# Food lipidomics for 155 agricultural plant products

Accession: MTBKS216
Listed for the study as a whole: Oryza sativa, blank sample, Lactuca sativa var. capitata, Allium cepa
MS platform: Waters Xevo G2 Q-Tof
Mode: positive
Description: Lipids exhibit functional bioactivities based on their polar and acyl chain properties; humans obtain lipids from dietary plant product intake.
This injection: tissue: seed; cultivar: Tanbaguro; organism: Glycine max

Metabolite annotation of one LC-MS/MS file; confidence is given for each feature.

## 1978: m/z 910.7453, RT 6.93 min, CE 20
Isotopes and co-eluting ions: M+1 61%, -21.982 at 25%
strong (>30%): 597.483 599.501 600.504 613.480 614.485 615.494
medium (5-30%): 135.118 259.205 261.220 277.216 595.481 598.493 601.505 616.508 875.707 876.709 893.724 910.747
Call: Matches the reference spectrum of TG 54:7;O: C57H96O7, ion [M+NH4]+.

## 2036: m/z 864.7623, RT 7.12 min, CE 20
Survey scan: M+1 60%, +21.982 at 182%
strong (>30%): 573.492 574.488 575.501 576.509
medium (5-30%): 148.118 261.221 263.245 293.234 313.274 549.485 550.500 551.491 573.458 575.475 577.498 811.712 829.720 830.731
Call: The ion is C53H102NO7+. (p = 0.98)

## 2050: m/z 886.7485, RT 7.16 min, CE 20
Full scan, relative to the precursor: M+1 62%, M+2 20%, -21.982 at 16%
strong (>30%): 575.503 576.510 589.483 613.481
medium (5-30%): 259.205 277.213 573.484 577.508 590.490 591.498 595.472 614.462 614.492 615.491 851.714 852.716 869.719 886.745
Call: C55H100NO7+; most likely C55H96O7 as [M+NH4]+. No structure assigned. Likely class: Glycerolipids. (p = 0.98)

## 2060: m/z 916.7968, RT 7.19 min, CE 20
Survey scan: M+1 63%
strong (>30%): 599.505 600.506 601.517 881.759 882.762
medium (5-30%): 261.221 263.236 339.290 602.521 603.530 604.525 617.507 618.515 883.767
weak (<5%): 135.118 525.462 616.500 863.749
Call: The ion is C57H106NO7+. (p = 1.00)

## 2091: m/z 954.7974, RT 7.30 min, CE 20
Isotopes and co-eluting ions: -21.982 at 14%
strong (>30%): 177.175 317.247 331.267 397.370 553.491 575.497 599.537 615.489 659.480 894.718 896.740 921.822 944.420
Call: Unknown.

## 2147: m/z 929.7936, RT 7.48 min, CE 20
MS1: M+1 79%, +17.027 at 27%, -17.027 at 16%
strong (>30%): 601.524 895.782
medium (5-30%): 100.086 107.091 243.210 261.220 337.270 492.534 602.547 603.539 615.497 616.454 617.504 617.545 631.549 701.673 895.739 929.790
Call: The ion is C57H105N2O7+. Another ion of the same compound would help confirm this. (p = 0.96)

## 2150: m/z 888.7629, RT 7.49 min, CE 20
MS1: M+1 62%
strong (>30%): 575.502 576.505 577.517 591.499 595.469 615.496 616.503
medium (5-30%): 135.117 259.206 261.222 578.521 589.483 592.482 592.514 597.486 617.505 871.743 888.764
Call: Level 3: C55H98O7 | [M+NH4]+ | TG 52:4;O or isomer. Sum composition; the individual chains are not resolved.

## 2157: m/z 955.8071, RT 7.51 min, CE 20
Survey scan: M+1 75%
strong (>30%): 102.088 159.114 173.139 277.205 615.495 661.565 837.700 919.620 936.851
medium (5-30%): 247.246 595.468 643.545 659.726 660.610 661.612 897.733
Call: The ion is C59H107N2O7+. Another ion of the same compound would help confirm this. (p = 0.95)

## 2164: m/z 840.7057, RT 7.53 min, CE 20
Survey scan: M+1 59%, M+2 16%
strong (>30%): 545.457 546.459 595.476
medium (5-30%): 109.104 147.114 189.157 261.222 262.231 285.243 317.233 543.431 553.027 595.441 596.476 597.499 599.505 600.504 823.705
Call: Level 3: TG 50:6 | C53H90O6 | [M+NH4]+.

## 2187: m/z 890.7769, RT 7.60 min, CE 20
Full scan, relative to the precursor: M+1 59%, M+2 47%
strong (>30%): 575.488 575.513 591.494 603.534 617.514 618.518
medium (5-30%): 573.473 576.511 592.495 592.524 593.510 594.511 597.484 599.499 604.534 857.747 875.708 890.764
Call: The ion is C55H104NO7+. (p = 0.98)

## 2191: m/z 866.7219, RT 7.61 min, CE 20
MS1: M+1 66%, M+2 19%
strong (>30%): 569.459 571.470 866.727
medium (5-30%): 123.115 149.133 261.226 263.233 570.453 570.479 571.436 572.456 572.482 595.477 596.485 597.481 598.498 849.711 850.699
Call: The ion is C55H96NO6+. (p = 0.96)

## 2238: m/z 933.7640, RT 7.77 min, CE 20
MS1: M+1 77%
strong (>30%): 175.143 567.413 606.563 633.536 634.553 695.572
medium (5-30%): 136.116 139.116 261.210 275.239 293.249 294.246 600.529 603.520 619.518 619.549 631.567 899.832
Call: The ion is C59H101N2O6+. Another ion of the same compound would help confirm this. (p = 0.97)
